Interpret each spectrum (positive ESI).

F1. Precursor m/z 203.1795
67.055,0.13 <C5H7+> | 69.070,0.04 <C5H9+> | 73.053,0.05 | 81.070,0.07 <C6H9+> | 91.055,0.14 <C7H7+> | 93.070,0.06 <C7H9+> | 95.086,0.35 <C7H11+> | 105.070,0.41 <C8H9+ (loss of C7H14)> | 107.086,0.19 <C8H11+ (loss of C7H12)> | 109.101,0.22 <C8H13+ (loss of C7H10)> | 111.968,0.04 | 119.085,0.39 <C9H11+ (loss of C6H12)> | 121.101,0.08 <C9H13+ (loss of C6H10)> | 133.101,0.43 <C10H13+ (loss of C5H10)> | 147.117,0.44 <C11H15+ (loss of C4H8)> | 161.096,0.05 | 161.132,0.16 <C12H17+ (loss of C3H6)> | 203.179,1.00 <precursor>
Call: Composition C15H23+; not identified further. Estimated probability 1.00. RT = 7.8 min

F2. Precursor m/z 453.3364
67.055,0.04 <C5H7+> | 69.070,0.04 <C5H9+> | 81.070,0.33 <C6H9+> | 91.055,0.06 <C7H7+> | 93.070,0.23 <C7H9+> | 95.086,0.22 <C7H11+> | 105.070,0.27 <C8H9+> | 107.086,0.24 <C8H11+> | 109.101,0.15 <C8H13+> | 119.086,0.25 <C9H11+> | 121.101,0.23 <C9H13+> | 131.085,0.14 <C10H11+> | 133.101,0.32 <C10H13+> | 135.117,0.10 <C10H15+> | 143.085,0.04 | 145.101,0.19 <C11H13+> | 147.117,0.15 <C11H15+> | 149.132,0.05 <C11H17+> | 159.117,0.18 <C12H15+> | 161.132,0.09 <C12H17+> | 163.148,0.04 <C12H19+> | 173.132,0.13 <C13H17+> | 175.148,0.17 <C13H19+> | 181.061,0.04 | 185.132,0.04 <C14H17+> | 187.148,0.13 <C14H19+> | 189.164,0.10 <C14H21+> | 193.061,0.17 | 201.163,0.22 <C15H21+> | 219.173,0.04 | 249.123,0.15 | 295.242,0.23 <C22H31+> | 341.248,0.28 <C23H33O2+> | 407.328,0.11 | 435.325,0.06 | 453.335,1.00 <precursor>
Call: Composition C30H45O3+; not identified further. Estimated probability 1.00. RT = 7.8 min

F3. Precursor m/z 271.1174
55.055,0.14 <C4H7+> | 57.016,0.02 | 57.034,0.03 | 59.001,0.02 | 69.070,0.03 | 69.878,0.17 | 69.882,0.05 | 71.086,0.02 | 81.070,0.03 | 83.050,0.99 <C5H7O+> | 83.086,0.03 | 85.029,1.00 <C4H5O2+> | 95.086,0.03 | 101.060,0.02 | 105.071,0.03 | 109.101,0.03 | 111.044,0.29 <C6H7O2+> | 124.087,0.03 | 127.039,0.09 <C6H7O3+> | 129.055,0.26 <C6H9O3+> | 171.065,0.12 <C8H11O4+> | 271.115,0.11 <precursor>
Call: Composition C13H19O6+; not identified further. Estimated probability 0.99. RT = 8.2 min

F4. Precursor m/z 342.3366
57.071,0.09 <C4H9+> | 58.066,1.00 <C3H8N+> | 69.070,0.03 | 71.086,0.04 | 76.076,1.00 <C3H10NO+> | 95.086,0.03 | 324.325,0.15 | 325.308,0.03 | 342.336,0.30 <precursor>
Call: Ion C21H44NO2+, likely [M+H]+ of C21H43NO2; structure open. Estimated probability 0.99. RT = 8.3 min.
Ranked candidates for C21H43NO2 [M+H]+: N-(2-hydroxypropyl)octadecanamide, CCCCCCCCCCCCCCCCCC(=O)NCC(C)O, p=48%; something else, p=52%

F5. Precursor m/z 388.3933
58.066,0.27 <C3H8N+> | 91.055,0.73 <C7H7+> | 296.330,0.19 | 388.393,1.00 <precursor>
Call: [M]+ of C27H50N: N-Benzyldimethylstearyl ammonium, CCCCCCCCCCCCCCCCCC[N+](C)(C)Cc1ccccc1, or an isomer much like it. Class: Benzene and substituted derivatives. Estimated probability 0.97. RT = 8.7 min.
Ranked candidates for C27H50N [M]+: N-Benzyldimethylstearyl ammonium, CCCCCCCCCCCCCCCCCC[N+](C)(C)Cc1ccccc1, p=97%; something else, p=3%

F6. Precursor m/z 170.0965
65.039,0.01 <C5H5+> | 92.050,0.18 <C6H6N+ (loss of C6H6)> | 93.058,0.23 <C6H7N+•> | 124.087,0.01 | 143.086,0.01 <C11H11+ (loss of HCN)> | 153.070,0.02 <C12H9+ (loss of NH3)> | 170.096,1.00 <precursor>
Call: Neutral formula C12H11N ([M+H]+); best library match Diphenylamine, SMILES c1ccc(Nc2ccccc2)cc1. RT = 8.9 min

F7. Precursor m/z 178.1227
58.066,0.32 <C3H8N+> | 61.039,0.03 | 62.990,0.03 | 69.990,0.25 | 88.022,0.22 | 91.055,0.36 <C7H7+ (loss of C4H9NO)> | 119.049,0.74 <C8H7O+ (loss of C3H9N)> | 136.087,0.06 | 137.082,0.05 | 178.122,1.00 <precursor>
Call: Composition C11H16NO+; not identified further. Estimated probability 1.00. RT = 8.9 min.
Ranked candidates for C11H16NO [M]+: trimethyl(phenacyl)azanium, C[N+](C)(C)CC(=O)c1ccccc1, p=30%; (4-formylphenyl)methyl-trimethylazanium, C[N+](C)(C)Cc1ccc(C=O)cc1, p=7%; trimethyl-(2-oxo-1-phenylethyl)azanium, C[N+](C)(C)C(C=O)c1ccccc1, p=4%; something else, p=59%

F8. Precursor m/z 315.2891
57.071,0.58 <C4H9+> | 71.086,0.45 <C5H11+> | 73.029,1.00 <C3H5O2+> | 91.039,0.59 <C3H7O3+> | 117.070,0.07 | 148.834,0.06 | 166.873,0.06 | 187.111,0.29 | 260.292,0.05 | 290.217,0.06
Call: Ion C19H39O3+, likely [M+H]+ of C19H38O3; structure open. Estimated probability 0.97. RT = 9.1 min.
Ranked candidates for C19H38O3 [M+H]+: hexadecyl 3-hydroxypropanoate, CCCCCCCCCCCCCCCCOC(=O)CCO, p=21%; hexadecyl 2-hydroxypropanoate, CCCCCCCCCCCCCCCCOC(=O)C(C)O, p=6%; something else, p=73%

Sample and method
Mass spectrometer: Q Exactive Plus
Preparation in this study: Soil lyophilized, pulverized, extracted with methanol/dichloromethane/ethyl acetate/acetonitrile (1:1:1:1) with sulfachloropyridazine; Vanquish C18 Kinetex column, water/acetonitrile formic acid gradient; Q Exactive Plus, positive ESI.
Material: backyard soil
Setting: city: Ladera Ranch
Method: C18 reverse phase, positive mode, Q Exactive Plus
State: CA
Extract: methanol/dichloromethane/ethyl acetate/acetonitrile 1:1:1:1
Data set: Universtiy of Oklahoma USA soils 2019
